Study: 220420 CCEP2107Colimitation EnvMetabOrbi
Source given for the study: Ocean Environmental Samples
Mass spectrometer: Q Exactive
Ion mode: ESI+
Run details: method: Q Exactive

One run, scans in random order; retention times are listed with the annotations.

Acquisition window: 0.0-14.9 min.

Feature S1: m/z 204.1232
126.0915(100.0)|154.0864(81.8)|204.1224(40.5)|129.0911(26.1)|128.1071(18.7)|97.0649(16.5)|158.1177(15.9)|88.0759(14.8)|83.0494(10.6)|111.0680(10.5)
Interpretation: Composition C9H18NO4+; not identified further. Observed at 138 s.
Peak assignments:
- 83.0494 C5H7O+
- 88.0759 C4H10NO+
- 97.0649 C6H9O+
- 126.0915 C7H12NO+
- 128.1071 C7H14NO+
- 129.0911 C7H13O2+
- 154.0864 C8H12NO2+
- 158.1177 C8H16NO2+
- 204.1224 precursor

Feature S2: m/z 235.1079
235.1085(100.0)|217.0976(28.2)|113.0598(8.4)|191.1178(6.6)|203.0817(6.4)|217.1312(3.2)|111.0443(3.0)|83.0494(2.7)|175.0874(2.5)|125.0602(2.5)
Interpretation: Composition C12H15N2O3+; not identified further. Observed at 120 s.
Peak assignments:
- 83.0494 C5H7O+
- 111.0443 C6H7O2+
- 113.0598 C6H9O2+
- 125.0602 C7H9O2+
- 175.0874 C10H11N2O+
- 191.1178 C11H15N2O+
- 203.0817 C11H11N2O2+
- 217.0976 C12H13N2O2+
- 235.1085 precursor

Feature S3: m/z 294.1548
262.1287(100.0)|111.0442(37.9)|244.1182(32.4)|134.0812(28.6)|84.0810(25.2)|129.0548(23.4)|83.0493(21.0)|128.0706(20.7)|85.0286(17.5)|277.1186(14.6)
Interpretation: Likely formula C12H23NO7 ([M+H]+, ion C12H24NO7+). Likely class: Organooxygen compounds. Observed at 60 s.
Peak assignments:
- 83.0493 C5H7O+
- 84.0810 C5H10N+
- 85.0286 C4H5O2+
- 111.0442 C6H7O2+
- 128.0706 C6H10NO2+
- 129.0548 C6H9O3+
- 134.0812 C5H12NO3+
- 244.1182 C11H18NO5+
- 262.1287 C11H20NO6+

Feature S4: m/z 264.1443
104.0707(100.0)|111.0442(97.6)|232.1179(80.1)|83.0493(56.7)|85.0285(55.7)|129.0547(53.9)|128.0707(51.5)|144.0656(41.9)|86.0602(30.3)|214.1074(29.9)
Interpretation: Likely formula C11H21NO6 ([M+H]+, ion C11H22NO6+). Likely class: Organooxygen compounds. Observed at 66 s.
Peak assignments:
- 83.0493 C5H7O+
- 85.0285 C4H5O2+
- 86.0602 C4H8NO+
- 104.0707 C4H10NO2+
- 111.0442 C6H7O2+
- 128.0707 C6H10NO2+
- 129.0547 C6H9O3+
- 144.0656 C6H10NO3+
- 214.1074 C10H16NO4+
- 232.1179 C10H18NO5+

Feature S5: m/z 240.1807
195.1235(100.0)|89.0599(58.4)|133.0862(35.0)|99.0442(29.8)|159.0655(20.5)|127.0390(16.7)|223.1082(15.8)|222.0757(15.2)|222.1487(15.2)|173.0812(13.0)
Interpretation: Likely formula C10H22O5 ([M+NH4]+, ion C10H26NO5+). Observed at 92 s.
Peak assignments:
- 89.0599 C4H9O2+
- 99.0442 C5H7O2+
- 195.1235 C8H19O5+

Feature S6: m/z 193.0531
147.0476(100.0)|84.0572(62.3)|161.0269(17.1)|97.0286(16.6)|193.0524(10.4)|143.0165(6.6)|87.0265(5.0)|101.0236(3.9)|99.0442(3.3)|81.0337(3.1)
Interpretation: Likely formula C7H12O4S ([M+H]+, ion C7H13O4S+). Observed at 60 s.
Peak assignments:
- 87.0265 C4H7S+
- 97.0286 C5H5O2+
- 143.0165 C6H7O2S+
- 147.0476 C6H11O2S+
- 161.0269 C6H9O3S+
- 193.0524 precursor

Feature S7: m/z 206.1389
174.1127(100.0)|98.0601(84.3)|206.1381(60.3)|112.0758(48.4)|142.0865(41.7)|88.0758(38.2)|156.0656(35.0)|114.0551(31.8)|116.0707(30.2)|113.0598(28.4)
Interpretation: Composition C9H20NO4+; not identified further. Observed at 55 s.
Peak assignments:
- 88.0758 C4H10NO+
- 98.0601 C5H8NO+
- 112.0758 C6H10NO+
- 113.0598 C6H9O2+
- 116.0707 C5H10NO2+
- 142.0865 C7H12NO2+
- 174.1127 C8H16NO3+
- 206.1381 precursor

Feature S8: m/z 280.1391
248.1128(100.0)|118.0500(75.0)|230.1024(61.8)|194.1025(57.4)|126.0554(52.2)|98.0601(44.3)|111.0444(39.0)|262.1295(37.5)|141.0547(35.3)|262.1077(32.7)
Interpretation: Likely formula C11H21NO7 ([M+H]+, ion C11H22NO7+). Observed at 61 s.
Peak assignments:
- 98.0601 C5H8NO+
- 111.0444 C6H7O2+
- 118.0500 C4H8NO3+
- 126.0554 C6H8NO2+
- 141.0547 C7H9O3+
- 194.1025 C7H16NO5+
- 230.1024 C10H16NO5+
- 248.1128 C10H18NO6+
- 262.1295 C11H20NO6+

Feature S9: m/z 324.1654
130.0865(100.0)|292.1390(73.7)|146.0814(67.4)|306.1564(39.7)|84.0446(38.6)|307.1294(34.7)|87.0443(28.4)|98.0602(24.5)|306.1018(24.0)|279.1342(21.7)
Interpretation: Composition C13H26NO8+; not identified further. Likely class: Organooxygen compounds. Observed at 60 s.
Peak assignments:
- 84.0446 C4H6NO+
- 87.0443 C4H7O2+
- 98.0602 C5H8NO+
- 130.0865 C6H12NO2+
- 146.0814 C6H12NO3+
- 292.1390 C12H22NO7+

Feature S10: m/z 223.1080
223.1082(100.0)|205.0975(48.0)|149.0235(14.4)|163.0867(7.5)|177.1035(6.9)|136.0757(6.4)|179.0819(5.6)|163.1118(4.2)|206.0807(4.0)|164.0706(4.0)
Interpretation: Composition C11H15N2O3+; not identified further. Observed at 79 s.
Peak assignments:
- 136.0757 C8H10NO+
- 149.0235 C8H5O3+
- 163.0867 C9H11N2O+
- 164.0706 C9H10NO2+
- 179.0819 C9H11N2O2+
- 205.0975 C11H13N2O2+
- 206.0807 C11H12NO3+
- 223.1082 precursor

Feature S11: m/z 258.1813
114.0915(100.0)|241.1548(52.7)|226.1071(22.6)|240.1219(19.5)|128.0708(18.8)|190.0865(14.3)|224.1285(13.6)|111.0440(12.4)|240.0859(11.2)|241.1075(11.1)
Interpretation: Ion formula probably C12H24N3O3+. Observed at 127 s.
Peak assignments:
- 111.0440 C6H7O2+
- 114.0915 C6H12NO+
- 128.0708 C6H10NO2+
- 241.1548 C12H21N2O3+

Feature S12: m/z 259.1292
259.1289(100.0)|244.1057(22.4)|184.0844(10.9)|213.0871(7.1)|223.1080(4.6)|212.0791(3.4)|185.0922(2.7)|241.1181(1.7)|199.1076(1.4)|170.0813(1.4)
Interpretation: Likely formula C11H18N2O5 ([M+H]+, ion C11H19N2O5+). Observed at 54 s.
Ranked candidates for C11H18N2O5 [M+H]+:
- aplysiapalythine C, CN=C1CC(O)(CO)CC(NCC(=O)O)=C1OC, p=29%
- COC1=C(NC=C(O)CO)CC(O)(CO)CC1=N (in silico), p=6%
- not listed, p=65%
Peak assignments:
- 170.0813 C8H12NO3+
- 184.0844 C8H12N2O3+•
- 185.0922 C8H13N2O3+
- 199.1076 C9H15N2O3+
- 212.0791 C9H12N2O4+•
- 213.0871 C9H13N2O4+
- 223.1080 C11H15N2O3+
- 241.1181 C11H17N2O4+
- 244.1057 C10H16N2O5+•
- 259.1289 precursor

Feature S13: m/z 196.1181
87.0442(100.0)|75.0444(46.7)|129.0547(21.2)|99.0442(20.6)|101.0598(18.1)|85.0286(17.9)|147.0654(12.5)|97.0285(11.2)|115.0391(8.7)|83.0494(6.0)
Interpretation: Composition C7H18NO5+; not identified further. Likely class: Organooxygen compounds. Observed at 57 s.
Peak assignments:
- 75.0444 C3H7O2+
- 83.0494 C5H7O+
- 85.0286 C4H5O2+
- 87.0442 C4H7O2+
- 97.0285 C5H5O2+
- 99.0442 C5H7O2+
- 101.0598 C5H9O2+
- 115.0391 C5H7O3+
- 129.0547 C6H9O3+
- 147.0654 C6H11O4+

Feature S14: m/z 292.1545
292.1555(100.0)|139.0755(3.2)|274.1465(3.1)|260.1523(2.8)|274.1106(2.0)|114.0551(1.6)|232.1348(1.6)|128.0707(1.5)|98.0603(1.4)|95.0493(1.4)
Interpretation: Composition C16H22NO4+; not identified further. Observed at 76 s.
Peak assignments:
- 95.0493 C6H7O+
- 98.0603 C5H8NO+
- 114.0551 C5H8NO2+
- 128.0707 C6H10NO2+
- 139.0755 C8H11O2+
- 292.1555 precursor

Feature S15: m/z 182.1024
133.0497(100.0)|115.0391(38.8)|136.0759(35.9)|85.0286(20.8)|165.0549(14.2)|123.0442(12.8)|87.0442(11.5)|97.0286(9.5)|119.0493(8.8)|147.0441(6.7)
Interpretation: Likely formula C6H12O5 ([M+NH4]+, ion C6H16NO5+). Observed at 55 s.
Peak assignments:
- 85.0286 C4H5O2+
- 87.0442 C4H7O2+
- 97.0286 C5H5O2+
- 115.0391 C5H7O3+
- 133.0497 C5H9O4+

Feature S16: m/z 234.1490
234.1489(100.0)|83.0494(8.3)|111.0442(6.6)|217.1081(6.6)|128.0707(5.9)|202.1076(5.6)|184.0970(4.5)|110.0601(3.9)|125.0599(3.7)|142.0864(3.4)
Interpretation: Composition C14H20NO2+; not identified further. Observed at 126 s.
Peak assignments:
- 83.0494 C5H7O+
- 110.0601 C6H8NO+
- 111.0442 C6H7O2+
- 125.0599 C7H9O2+
- 128.0707 C6H10NO2+
- 142.0864 C7H12NO2+
- 234.1489 precursor

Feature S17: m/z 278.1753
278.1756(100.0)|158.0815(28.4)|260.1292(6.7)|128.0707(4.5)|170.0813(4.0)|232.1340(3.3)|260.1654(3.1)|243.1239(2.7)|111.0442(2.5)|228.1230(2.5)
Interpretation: Composition C16H24NO3+; not identified further. Observed at 142 s.
Peak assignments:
- 111.0442 C6H7O2+
- 128.0707 C6H10NO2+
- 158.0815 C7H12NO3+
- 170.0813 C8H12NO3+
- 232.1340 C14H18NO2+
- 260.1654 C16H22NO2+
- 278.1756 precursor
